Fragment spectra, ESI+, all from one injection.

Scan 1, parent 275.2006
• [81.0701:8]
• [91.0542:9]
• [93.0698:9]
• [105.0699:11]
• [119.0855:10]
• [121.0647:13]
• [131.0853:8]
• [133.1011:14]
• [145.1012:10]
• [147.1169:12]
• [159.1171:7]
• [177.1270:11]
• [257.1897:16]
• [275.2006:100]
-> Composition C18H27O2+; not identified further. Estimated probability 1.00. tR 6.1 min.
Peaks:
- 275.2006: precursor
- 257.1897: C18H25O+ (H2O lost)
- 177.1270: C12H17O+ (C6H10O lost)
- 159.1171: C12H15+
- 147.1169: C11H15+
- 145.1012: C11H13+
- 133.1011: C10H13+
- 131.0853: C10H11+
- 121.0647: C8H9O+
- 119.0855: C9H11+
- 105.0699: C8H9+
- 93.0698: C7H9+
- 91.0542: C7H7+
- 81.0701: C6H9+

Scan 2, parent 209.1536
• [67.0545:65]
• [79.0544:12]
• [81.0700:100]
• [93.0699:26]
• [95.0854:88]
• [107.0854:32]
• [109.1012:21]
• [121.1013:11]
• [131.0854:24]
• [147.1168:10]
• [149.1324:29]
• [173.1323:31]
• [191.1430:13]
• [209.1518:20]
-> Composition C13H21O2+; not identified further. Estimated probability 1.00. tR 6.4 min.
Peaks:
- 209.1518: precursor
- 191.1430: C13H19O+ (H2O lost)
- 173.1323: C13H17+ (2 H2O lost)
- 149.1324: C11H17+ (C2H4O2 lost)
- 147.1168: C11H15+ (C2H6O2 lost)
- 131.0854: C10H11+ (C3H10O2 lost)
- 121.1013: C9H13+ (C4H8O2 lost)
- 109.1012: C8H13+
- 107.0854: C8H11+
- 95.0854: C7H11+
- 93.0699: C7H9+
- 81.0700: C6H9+
- 79.0544: C6H7+
- 67.0545: C5H7+

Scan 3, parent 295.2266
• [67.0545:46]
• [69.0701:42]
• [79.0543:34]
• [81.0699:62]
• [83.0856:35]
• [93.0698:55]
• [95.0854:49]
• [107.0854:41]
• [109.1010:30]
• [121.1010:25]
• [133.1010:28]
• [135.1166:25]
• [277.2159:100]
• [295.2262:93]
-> Composition C18H31O3+; not identified further. Estimated probability 1.00. tR 5.7 min.
Peaks:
- 295.2262: precursor
- 277.2159: C18H29O2+ (H2O lost)
- 135.1166: C10H15+
- 133.1010: C10H13+
- 121.1010: C9H13+
- 109.1010: C8H13+
- 107.0854: C8H11+
- 95.0854: C7H11+
- 93.0698: C7H9+
- 83.0856: C6H11+
- 81.0699: C6H9+
- 79.0543: C6H7+
- 69.0701: C5H9+
- 67.0545: C5H7+

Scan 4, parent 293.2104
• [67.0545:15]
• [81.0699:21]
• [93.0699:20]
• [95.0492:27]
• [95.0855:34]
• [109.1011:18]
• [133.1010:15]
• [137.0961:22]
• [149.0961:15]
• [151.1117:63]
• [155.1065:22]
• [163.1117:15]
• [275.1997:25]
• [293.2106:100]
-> Composition C18H29O3+; not identified further. Estimated probability 1.00. tR 5.8 min.
Peaks:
- 293.2106: precursor
- 275.1997: C18H27O2+ (H2O lost)
- 163.1117: C11H15O+
- 155.1065: C9H15O2+
- 151.1117: C10H15O+
- 149.0961: C10H13O+
- 137.0961: C9H13O+
- 133.1010: C10H13+
- 109.1011: C8H13+
- 95.0855: C7H11+
- 95.0492: C6H7O+
- 93.0699: C7H9+
- 81.0699: C6H9+
- 67.0545: C5H7+

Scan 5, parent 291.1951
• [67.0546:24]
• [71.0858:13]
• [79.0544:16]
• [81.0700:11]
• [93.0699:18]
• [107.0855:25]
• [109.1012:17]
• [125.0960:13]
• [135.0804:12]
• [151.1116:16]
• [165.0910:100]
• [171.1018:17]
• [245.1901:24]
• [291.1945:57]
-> Composition C18H27O3+; not identified further. Estimated probability 1.00. tR 6.3 min.
Peaks:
- 291.1945: precursor
- 245.1901: C17H25O+ (CH2O2 lost)
- 171.1018: C9H15O3+
- 165.0910: C10H13O2+
- 151.1116: C10H15O+
- 135.0804: C9H11O+
- 125.0960: C8H13O+
- 109.1012: C8H13+
- 107.0855: C8H11+
- 93.0699: C7H9+
- 81.0700: C6H9+
- 79.0544: C6H7+
- 71.0858: C5H11+
- 67.0546: C5H7+

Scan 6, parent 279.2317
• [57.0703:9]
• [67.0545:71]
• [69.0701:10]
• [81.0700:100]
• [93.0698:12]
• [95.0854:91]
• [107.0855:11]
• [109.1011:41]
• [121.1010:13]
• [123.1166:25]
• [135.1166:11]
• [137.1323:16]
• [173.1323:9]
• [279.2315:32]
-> Composition C18H31O2+; not identified further. Estimated probability 1.00. tR 6.1 min.
Peaks:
- 279.2315: precursor
- 137.1323: C10H17+
- 135.1166: C10H15+
- 123.1166: C9H15+
- 121.1010: C9H13+
- 109.1011: C8H13+
- 107.0855: C8H11+
- 95.0854: C7H11+
- 93.0698: C7H9+
- 81.0700: C6H9+
- 69.0701: C5H9+
- 67.0545: C5H7+
- 57.0703: C4H9+

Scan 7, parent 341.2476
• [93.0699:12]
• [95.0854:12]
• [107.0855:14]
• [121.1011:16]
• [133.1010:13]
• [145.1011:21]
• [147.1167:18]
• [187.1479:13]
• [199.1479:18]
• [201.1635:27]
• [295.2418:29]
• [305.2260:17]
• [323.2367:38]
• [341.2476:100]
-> Composition C23H33O2+; not identified further. Estimated probability 0.99. tR 5.0 min.
Peaks:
- 341.2476: precursor
- 323.2367: C23H31O+ (H2O lost)
- 305.2260: C23H29+ (2 H2O lost)
- 295.2418: C22H31+ (CH2O2 lost)
- 201.1635: C15H21+
- 199.1479: C15H19+
- 187.1479: C14H19+
- 147.1167: C11H15+
- 145.1011: C11H13+
- 133.1010: C10H13+
- 121.1011: C9H13+
- 107.0855: C8H11+
- 95.0854: C7H11+
- 93.0699: C7H9+

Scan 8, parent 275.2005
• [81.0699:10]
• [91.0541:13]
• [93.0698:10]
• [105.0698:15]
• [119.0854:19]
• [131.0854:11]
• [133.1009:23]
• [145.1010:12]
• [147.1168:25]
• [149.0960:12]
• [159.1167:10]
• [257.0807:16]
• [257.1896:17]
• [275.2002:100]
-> Composition C18H27O2+; not identified further. Estimated probability 1.00. tR 5.0 min.
Peaks:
- 275.2002: precursor
- 257.1896: C18H25O+ (H2O lost)
- 159.1167: C12H15+
- 149.0960: C10H13O+
- 147.1168: C11H15+
- 145.1010: C11H13+
- 133.1009: C10H13+
- 131.0854: C10H11+
- 119.0854: C9H11+
- 105.0698: C8H9+
- 93.0698: C7H9+
- 91.0541: C7H7+
- 81.0699: C6H9+

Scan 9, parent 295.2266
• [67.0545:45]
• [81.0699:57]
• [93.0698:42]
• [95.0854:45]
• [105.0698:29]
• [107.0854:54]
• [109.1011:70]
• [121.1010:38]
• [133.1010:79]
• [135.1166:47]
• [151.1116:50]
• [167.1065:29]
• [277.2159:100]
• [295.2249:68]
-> Composition C18H31O3+; not identified further. Estimated probability 0.99. tR 5.3 min.
Peaks:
- 295.2249: precursor
- 277.2159: C18H29O2+ (H2O lost)
- 167.1065: C10H15O2+
- 151.1116: C10H15O+
- 135.1166: C10H15+
- 133.1010: C10H13+
- 121.1010: C9H13+
- 109.1011: C8H13+
- 107.0854: C8H11+
- 105.0698: C8H9+
- 95.0854: C7H11+
- 93.0698: C7H9+
- 81.0699: C6H9+
- 67.0545: C5H7+

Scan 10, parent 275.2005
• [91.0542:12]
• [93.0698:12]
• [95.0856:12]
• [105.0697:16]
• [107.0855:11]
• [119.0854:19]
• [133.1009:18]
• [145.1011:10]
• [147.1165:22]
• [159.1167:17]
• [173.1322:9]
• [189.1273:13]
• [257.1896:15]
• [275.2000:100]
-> Composition C18H27O2+; not identified further. Estimated probability 1.00. tR 4.5 min.
Peaks:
- 275.2000: precursor
- 257.1896: C18H25O+ (H2O lost)
- 189.1273: C13H17O+ (C5H10O lost)
- 173.1322: C13H17+
- 159.1167: C12H15+
- 147.1165: C11H15+
- 145.1011: C11H13+
- 133.1009: C10H13+
- 119.0854: C9H11+
- 107.0855: C8H11+
- 105.0697: C8H9+
- 95.0856: C7H11+
- 93.0698: C7H9+
- 91.0542: C7H7+

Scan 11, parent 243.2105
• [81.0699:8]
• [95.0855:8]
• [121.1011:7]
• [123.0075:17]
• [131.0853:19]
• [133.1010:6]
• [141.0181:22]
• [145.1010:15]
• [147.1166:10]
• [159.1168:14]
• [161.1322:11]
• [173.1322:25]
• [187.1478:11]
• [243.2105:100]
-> Composition C18H27+; not identified further. Estimated probability 1.00. tR 6.8 min.
Ranked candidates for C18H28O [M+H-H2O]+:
- CCC=CCC=CCC=CC=CC(O)CC=CCC (in silico) 4%
- CCC=CCC=CC=CC(O)CC=CCC=CCC (in silico) 3%
- CCC=CCC=CCC=CCC=CC=CC(O)CC (in silico) 3%
- other 90%
Peaks:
- 243.2105: precursor
- 187.1478: C14H19+ (C4H8 lost)
- 173.1322: C13H17+ (C5H10 lost)
- 161.1322: C12H17+ (C6H10 lost)
- 159.1168: C12H15+ (C6H12 lost)
- 147.1166: C11H15+ (C7H12 lost)
- 145.1010: C11H13+ (C7H14 lost)
- 133.1010: C10H13+
- 131.0853: C10H11+
- 121.1011: C9H13+
- 95.0855: C7H11+
- 81.0699: C6H9+

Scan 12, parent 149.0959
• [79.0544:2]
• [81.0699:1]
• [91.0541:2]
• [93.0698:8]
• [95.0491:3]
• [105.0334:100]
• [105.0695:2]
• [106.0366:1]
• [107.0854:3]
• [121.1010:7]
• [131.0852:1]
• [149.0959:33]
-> Composition C10H13O+; not identified further. Estimated probability 1.00. tR 5.4 min.
Peaks:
- 149.0959: precursor
- 121.1010: C9H13+ (CO lost)
- 105.0334: C7H5O+ (C3H8 lost)
- 93.0698: C7H9+ (C3H4O lost)

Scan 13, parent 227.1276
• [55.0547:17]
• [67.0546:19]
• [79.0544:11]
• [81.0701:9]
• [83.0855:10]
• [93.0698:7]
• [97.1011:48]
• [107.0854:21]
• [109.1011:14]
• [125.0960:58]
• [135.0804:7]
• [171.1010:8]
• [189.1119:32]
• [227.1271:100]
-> Composition C12H19O4+; not identified further. Estimated probability 1.00. tR 5.5 min.
Peaks:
- 227.1271: precursor
- 189.1119: C9H17O4+ (C3H2 lost)
- 171.1010: C9H15O3+ (C3H4O lost)
- 135.0804: C9H11O+ (C3H8O3 lost)
- 125.0960: C8H13O+
- 109.1011: C8H13+
- 107.0854: C8H11+
- 97.1011: C7H13+
- 93.0698: C7H9+
- 83.0855: C6H11+
- 81.0701: C6H9+
- 79.0544: C6H7+
- 67.0546: C5H7+
- 55.0547: C4H7+

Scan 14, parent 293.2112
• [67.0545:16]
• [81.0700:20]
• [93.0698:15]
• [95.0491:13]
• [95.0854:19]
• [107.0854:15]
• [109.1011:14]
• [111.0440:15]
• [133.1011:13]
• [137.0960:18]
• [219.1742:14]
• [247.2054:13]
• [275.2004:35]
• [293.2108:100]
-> Composition C18H29O3+; not identified further. Estimated probability 1.00. tR 6.2 min.
Peaks:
- 293.2108: precursor
- 275.2004: C18H27O2+ (H2O lost)
- 247.2054: C17H27O+ (CH2O2 lost)
- 219.1742: C15H23O+ (C3H6O2 lost)
- 137.0960: C9H13O+
- 133.1011: C10H13+
- 111.0440: C6H7O2+
- 109.1011: C8H13+
- 107.0854: C8H11+
- 95.0854: C7H11+
- 95.0491: C6H7O+
- 93.0698: C7H9+
- 81.0700: C6H9+
- 67.0545: C5H7+

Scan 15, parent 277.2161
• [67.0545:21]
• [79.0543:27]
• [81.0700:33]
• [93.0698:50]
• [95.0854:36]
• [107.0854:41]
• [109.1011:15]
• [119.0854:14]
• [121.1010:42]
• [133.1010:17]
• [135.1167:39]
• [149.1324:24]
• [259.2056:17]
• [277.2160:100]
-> Composition C18H29O2+; not identified further. Estimated probability 1.00. tR 6.4 min.
Peaks:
- 277.2160: precursor
- 259.2056: C18H27O+ (H2O lost)
- 149.1324: C11H17+
- 135.1167: C10H15+
- 133.1010: C10H13+
- 121.1010: C9H13+
- 119.0854: C9H11+
- 109.1011: C8H13+
- 107.0854: C8H11+
- 95.0854: C7H11+
- 93.0698: C7H9+
- 81.0700: C6H9+
- 79.0543: C6H7+
- 67.0545: C5H7+

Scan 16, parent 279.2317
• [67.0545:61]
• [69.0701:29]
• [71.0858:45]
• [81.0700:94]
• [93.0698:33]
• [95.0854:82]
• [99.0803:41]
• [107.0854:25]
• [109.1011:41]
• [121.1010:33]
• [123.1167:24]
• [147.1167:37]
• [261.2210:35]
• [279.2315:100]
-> Composition C18H31O2+; not identified further. Class: Fatty Acyls. Estimated probability 1.00. tR 5.7 min.
Peaks:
- 279.2315: precursor
- 261.2210: C18H29O+ (H2O lost)
- 147.1167: C11H15+
- 123.1167: C9H15+
- 121.1010: C9H13+
- 109.1011: C8H13+
- 107.0854: C8H11+
- 99.0803: C6H11O+
- 95.0854: C7H11+
- 93.0698: C7H9+
- 81.0700: C6H9+
- 71.0858: C5H11+
- 69.0701: C5H9+
- 67.0545: C5H7+

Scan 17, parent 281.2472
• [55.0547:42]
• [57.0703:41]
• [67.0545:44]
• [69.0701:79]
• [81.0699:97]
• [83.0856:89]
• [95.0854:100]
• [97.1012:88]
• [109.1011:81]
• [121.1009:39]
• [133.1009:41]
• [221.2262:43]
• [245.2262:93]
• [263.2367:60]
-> Composition C18H33O2+; not identified further. Class: Fatty Acyls. Estimated probability 1.00. tR 6.5 min.
Peaks:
- 263.2367: C18H31O+ (H2O lost)
- 245.2262: C18H29+ (2 H2O lost)
- 221.2262: C16H29+ (C2H4O2 lost)
- 133.1009: C10H13+
- 121.1009: C9H13+
- 109.1011: C8H13+
- 97.1012: C7H13+
- 95.0854: C7H11+
- 83.0856: C6H11+
- 81.0699: C6H9+
- 69.0701: C5H9+
- 67.0545: C5H7+
- 57.0703: C4H9+
- 55.0547: C4H7+

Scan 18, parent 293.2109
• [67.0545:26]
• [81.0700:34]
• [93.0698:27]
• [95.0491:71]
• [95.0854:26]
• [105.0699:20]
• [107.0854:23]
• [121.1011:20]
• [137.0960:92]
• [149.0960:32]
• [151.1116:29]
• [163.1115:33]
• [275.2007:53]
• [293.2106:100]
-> Composition C18H29O3+; not identified further. Estimated probability 1.00. tR 5.4 min.
Peaks:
- 293.2106: precursor
- 275.2007: C18H27O2+ (H2O lost)
- 163.1115: C11H15O+
- 151.1116: C10H15O+
- 149.0960: C10H13O+
- 137.0960: C9H13O+
- 121.1011: C9H13+
- 107.0854: C8H11+
- 105.0699: C8H9+
- 95.0854: C7H11+
- 95.0491: C6H7O+
- 93.0698: C7H9+
- 81.0700: C6H9+
- 67.0545: C5H7+

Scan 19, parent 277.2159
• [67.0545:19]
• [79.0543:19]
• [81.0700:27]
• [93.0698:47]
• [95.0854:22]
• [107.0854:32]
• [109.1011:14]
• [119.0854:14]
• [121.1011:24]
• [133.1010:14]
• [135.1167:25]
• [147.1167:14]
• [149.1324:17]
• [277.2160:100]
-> Composition C18H29O2+; not identified further. Estimated probability 1.00. tR 5.7 min.
Peaks:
- 277.2160: precursor
- 149.1324: C11H17+
- 147.1167: C11H15+
- 135.1167: C10H15+
- 133.1010: C10H13+
- 121.1011: C9H13+
- 119.0854: C9H11+
- 109.1011: C8H13+
- 107.0854: C8H11+
- 95.0854: C7H11+
- 93.0698: C7H9+
- 81.0700: C6H9+
- 79.0543: C6H7+
- 67.0545: C5H7+

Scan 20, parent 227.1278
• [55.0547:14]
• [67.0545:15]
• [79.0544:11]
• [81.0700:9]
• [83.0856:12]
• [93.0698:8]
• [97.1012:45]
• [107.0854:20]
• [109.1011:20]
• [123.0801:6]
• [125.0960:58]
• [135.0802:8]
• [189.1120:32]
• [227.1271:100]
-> Composition C12H19O4+; not identified further. Estimated probability 1.00. tR 5.1 min.
Peaks:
- 227.1271: precursor
- 189.1120: C9H17O4+ (C3H2 lost)
- 135.0802: C9H11O+ (C3H8O3 lost)
- 125.0960: C8H13O+
- 123.0801: C8H11O+
- 109.1011: C8H13+
- 107.0854: C8H11+
- 97.1012: C7H13+
- 93.0698: C7H9+
- 83.0856: C6H11+
- 81.0700: C6H9+
- 79.0544: C6H7+
- 67.0545: C5H7+
- 55.0547: C4H7+

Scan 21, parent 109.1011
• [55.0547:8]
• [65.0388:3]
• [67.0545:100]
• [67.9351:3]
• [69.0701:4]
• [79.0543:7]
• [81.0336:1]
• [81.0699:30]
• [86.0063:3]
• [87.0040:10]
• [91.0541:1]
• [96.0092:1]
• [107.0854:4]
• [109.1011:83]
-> Composition C8H13+; not identified further. Estimated probability 1.00. tR 5.7 min.
Peaks:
- 109.1011: precursor
- 81.0699: C6H9+ (C2H4 lost)
- 79.0543: C6H7+ (C2H6 lost)
- 67.0545: C5H7+ (C3H6 lost)
- 55.0547: C4H7+ (C4H6 lost)

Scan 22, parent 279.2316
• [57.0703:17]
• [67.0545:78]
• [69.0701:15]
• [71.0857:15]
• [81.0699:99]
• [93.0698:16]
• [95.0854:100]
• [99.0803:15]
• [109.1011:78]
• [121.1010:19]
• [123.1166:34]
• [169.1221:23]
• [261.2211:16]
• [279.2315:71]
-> Composition C18H31O2+; not identified further. Estimated probability 1.00. tR 6.8 min.
Peaks:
- 279.2315: precursor
- 261.2211: C18H29O+ (H2O lost)
- 169.1221: C10H17O2+
- 123.1166: C9H15+
- 121.1010: C9H13+
- 109.1011: C8H13+
- 99.0803: C6H11O+
- 95.0854: C7H11+
- 93.0698: C7H9+
- 81.0699: C6H9+
- 71.0857: C5H11+
- 69.0701: C5H9+
- 67.0545: C5H7+
- 57.0703: C4H9+

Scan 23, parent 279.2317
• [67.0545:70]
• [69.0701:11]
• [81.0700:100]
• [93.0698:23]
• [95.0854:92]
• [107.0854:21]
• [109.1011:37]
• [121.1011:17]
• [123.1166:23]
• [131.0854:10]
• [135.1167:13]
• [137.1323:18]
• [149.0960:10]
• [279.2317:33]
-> Composition C18H31O2+; not identified further. Class: Fatty Acyls. Estimated probability 1.00. tR 6.4 min.
Peaks:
- 279.2317: precursor
- 149.0960: C10H13O+
- 137.1323: C10H17+
- 135.1167: C10H15+
- 131.0854: C10H11+
- 123.1166: C9H15+
- 121.1011: C9H13+
- 109.1011: C8H13+
- 107.0854: C8H11+
- 95.0854: C7H11+
- 93.0698: C7H9+
- 81.0700: C6H9+
- 69.0701: C5H9+
- 67.0545: C5H7+

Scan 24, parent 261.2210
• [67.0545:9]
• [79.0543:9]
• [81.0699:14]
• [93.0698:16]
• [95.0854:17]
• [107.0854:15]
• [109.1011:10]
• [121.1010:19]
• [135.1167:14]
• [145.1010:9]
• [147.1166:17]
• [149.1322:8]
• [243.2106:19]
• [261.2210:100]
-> Composition C18H29O+; not identified further. Estimated probability 1.00. tR 6.7 min.
Peaks:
- 261.2210: precursor
- 243.2106: C18H27+ (H2O lost)
- 149.1322: C11H17+
- 147.1166: C11H15+
- 145.1010: C11H13+
- 135.1167: C10H15+
- 121.1010: C9H13+
- 109.1011: C8H13+
- 107.0854: C8H11+
- 95.0854: C7H11+
- 93.0698: C7H9+
- 81.0699: C6H9+
- 79.0543: C6H7+
- 67.0545: C5H7+

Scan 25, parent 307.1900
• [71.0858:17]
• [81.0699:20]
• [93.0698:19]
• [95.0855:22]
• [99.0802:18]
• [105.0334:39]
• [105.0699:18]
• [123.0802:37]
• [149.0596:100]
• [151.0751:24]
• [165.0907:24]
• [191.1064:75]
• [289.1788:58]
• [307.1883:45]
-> Best ion formula, uncertain: C18H27O4+. Estimated probability 0.80. tR 5.1 min.
Peaks:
- 307.1883: precursor
- 289.1788: C18H25O3+ (H2O lost)
- 191.1064: C12H15O2+
- 165.0907: C10H13O2+
- 151.0751: C9H11O2+
- 149.0596: C9H9O2+
- 123.0802: C8H11O+
- 105.0699: C8H9+
- 105.0334: C7H5O+
- 99.0802: C6H11O+
- 95.0855: C7H11+
- 93.0698: C7H9+
- 81.0699: C6H9+
- 71.0858: C5H11+

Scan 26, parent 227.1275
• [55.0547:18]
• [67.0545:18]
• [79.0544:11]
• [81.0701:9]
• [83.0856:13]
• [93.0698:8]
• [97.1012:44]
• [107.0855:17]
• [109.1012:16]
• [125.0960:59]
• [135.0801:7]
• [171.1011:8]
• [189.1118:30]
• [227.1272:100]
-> Composition C12H19O4+; not identified further. Estimated probability 1.00. tR 5.9 min.
Peaks:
- 227.1272: precursor
- 189.1118: C9H17O4+ (C3H2 lost)
- 171.1011: C9H15O3+ (C3H4O lost)
- 135.0801: C9H11O+ (C3H8O3 lost)
- 125.0960: C8H13O+
- 109.1012: C8H13+
- 107.0855: C8H11+
- 97.1012: C7H13+
- 93.0698: C7H9+
- 83.0856: C6H11+
- 81.0701: C6H9+
- 79.0544: C6H7+
- 67.0545: C5H7+
- 55.0547: C4H7+

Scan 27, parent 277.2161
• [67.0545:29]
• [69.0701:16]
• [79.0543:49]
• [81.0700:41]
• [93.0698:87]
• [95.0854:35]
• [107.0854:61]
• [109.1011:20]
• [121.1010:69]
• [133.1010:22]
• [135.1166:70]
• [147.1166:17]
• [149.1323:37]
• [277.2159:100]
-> Composition C18H29O2+; not identified further. Estimated probability 1.00. tR 6.1 min.
Peaks:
- 277.2159: precursor
- 149.1323: C11H17+
- 147.1166: C11H15+
- 135.1166: C10H15+
- 133.1010: C10H13+
- 121.1010: C9H13+
- 109.1011: C8H13+
- 107.0854: C8H11+
- 95.0854: C7H11+
- 93.0698: C7H9+
- 81.0700: C6H9+
- 79.0543: C6H7+
- 69.0701: C5H9+
- 67.0545: C5H7+

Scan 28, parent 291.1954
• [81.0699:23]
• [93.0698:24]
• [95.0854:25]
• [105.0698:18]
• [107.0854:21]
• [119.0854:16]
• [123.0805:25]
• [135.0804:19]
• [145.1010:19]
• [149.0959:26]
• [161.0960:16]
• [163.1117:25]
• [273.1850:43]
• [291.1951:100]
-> Composition C18H27O3+; not identified further. Estimated probability 1.00. tR 4.7 min.
Peaks:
- 291.1951: precursor
- 273.1850: C18H25O2+ (H2O lost)
- 163.1117: C11H15O+
- 161.0960: C11H13O+
- 149.0959: C10H13O+
- 145.1010: C11H13+
- 135.0804: C9H11O+
- 123.0805: C8H11O+
- 119.0854: C9H11+
- 107.0854: C8H11+
- 105.0698: C8H9+
- 95.0854: C7H11+
- 93.0698: C7H9+
- 81.0699: C6H9+

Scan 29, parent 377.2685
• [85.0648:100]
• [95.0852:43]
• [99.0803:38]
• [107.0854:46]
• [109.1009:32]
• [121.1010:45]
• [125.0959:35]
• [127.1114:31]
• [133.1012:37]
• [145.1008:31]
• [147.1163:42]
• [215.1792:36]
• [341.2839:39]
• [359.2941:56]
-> Composition C23H37O4+; not identified further. This ion alone may not settle the call. Estimated probability 0.93. tR 5.3 min.
Peaks:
- 215.1792: C16H23+
- 147.1163: C11H15+
- 145.1008: C11H13+
- 133.1012: C10H13+
- 127.1114: C8H15O+
- 125.0959: C8H13O+
- 121.1010: C9H13+
- 109.1009: C8H13+
- 107.0854: C8H11+
- 99.0803: C6H11O+
- 95.0852: C7H11+
- 85.0648: C5H9O+

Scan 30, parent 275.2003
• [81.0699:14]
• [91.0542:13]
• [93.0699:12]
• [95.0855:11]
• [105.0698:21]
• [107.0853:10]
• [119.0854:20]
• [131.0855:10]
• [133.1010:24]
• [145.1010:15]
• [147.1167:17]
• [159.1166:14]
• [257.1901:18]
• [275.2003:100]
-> Composition C18H27O2+; not identified further. Class: Fatty Acyls. Estimated probability 1.00. tR 5.3 min.
Peaks:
- 275.2003: precursor
- 257.1901: C18H25O+ (H2O lost)
- 159.1166: C12H15+
- 147.1167: C11H15+
- 145.1010: C11H13+
- 133.1010: C10H13+
- 131.0855: C10H11+
- 119.0854: C9H11+
- 107.0853: C8H11+
- 105.0698: C8H9+
- 95.0855: C7H11+
- 93.0699: C7H9+
- 91.0542: C7H7+
- 81.0699: C6H9+

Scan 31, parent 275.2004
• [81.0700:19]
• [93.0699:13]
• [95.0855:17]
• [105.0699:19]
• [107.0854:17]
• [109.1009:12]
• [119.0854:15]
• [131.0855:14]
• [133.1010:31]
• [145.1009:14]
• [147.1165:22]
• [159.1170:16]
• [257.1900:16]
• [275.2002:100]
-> Composition C18H27O2+; not identified further. Estimated probability 1.00. tR 5.7 min.
Peaks:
- 275.2002: precursor
- 257.1900: C18H25O+ (H2O lost)
- 159.1170: C12H15+
- 147.1165: C11H15+
- 145.1009: C11H13+
- 133.1010: C10H13+
- 131.0855: C10H11+
- 119.0854: C9H11+
- 109.1009: C8H13+
- 107.0854: C8H11+
- 105.0699: C8H9+
- 95.0855: C7H11+
- 93.0699: C7H9+
- 81.0700: C6H9+

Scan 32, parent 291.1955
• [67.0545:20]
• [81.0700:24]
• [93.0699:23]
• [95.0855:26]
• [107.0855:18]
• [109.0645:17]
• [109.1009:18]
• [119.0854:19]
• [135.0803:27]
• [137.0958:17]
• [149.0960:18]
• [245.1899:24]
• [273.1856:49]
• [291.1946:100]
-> Composition C18H27O3+; not identified further. Estimated probability 1.00. tR 5.1 min.
Peaks:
- 291.1946: precursor
- 273.1856: C18H25O2+ (H2O lost)
- 245.1899: C17H25O+ (CH2O2 lost)
- 149.0960: C10H13O+
- 137.0958: C9H13O+
- 135.0803: C9H11O+
- 119.0854: C9H11+
- 109.1009: C8H13+
- 109.0645: C7H9O+
- 107.0855: C8H11+
- 95.0855: C7H11+
- 93.0699: C7H9+
- 81.0700: C6H9+
- 67.0545: C5H7+

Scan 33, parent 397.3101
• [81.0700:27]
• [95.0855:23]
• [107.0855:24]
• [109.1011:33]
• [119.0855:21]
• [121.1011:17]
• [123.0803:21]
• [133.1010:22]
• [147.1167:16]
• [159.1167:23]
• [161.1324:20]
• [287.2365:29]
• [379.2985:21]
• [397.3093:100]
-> Composition C27H41O2+; not identified further. Estimated probability 0.99. tR 6.7 min.
Ranked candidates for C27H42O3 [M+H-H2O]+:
- delta7-Dafachronic acid, CC(CCCC(C)C1CCC2C3=CCC4CC(=O)CCC4(C)C3CCC21C)C(=O)O 18%
- other 82%
Peaks:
- 397.3093: precursor
- 379.2985: C27H39O+ (H2O lost)
- 287.2365: C20H31O+
- 161.1324: C12H17+
- 159.1167: C12H15+
- 147.1167: C11H15+
- 133.1010: C10H13+
- 123.0803: C8H11O+
- 121.1011: C9H13+
- 119.0855: C9H11+
- 109.1011: C8H13+
- 107.0855: C8H11+
- 95.0855: C7H11+
- 81.0700: C6H9+

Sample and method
Source given for the study: environmental samples
MS platform: Q Exactive
Method: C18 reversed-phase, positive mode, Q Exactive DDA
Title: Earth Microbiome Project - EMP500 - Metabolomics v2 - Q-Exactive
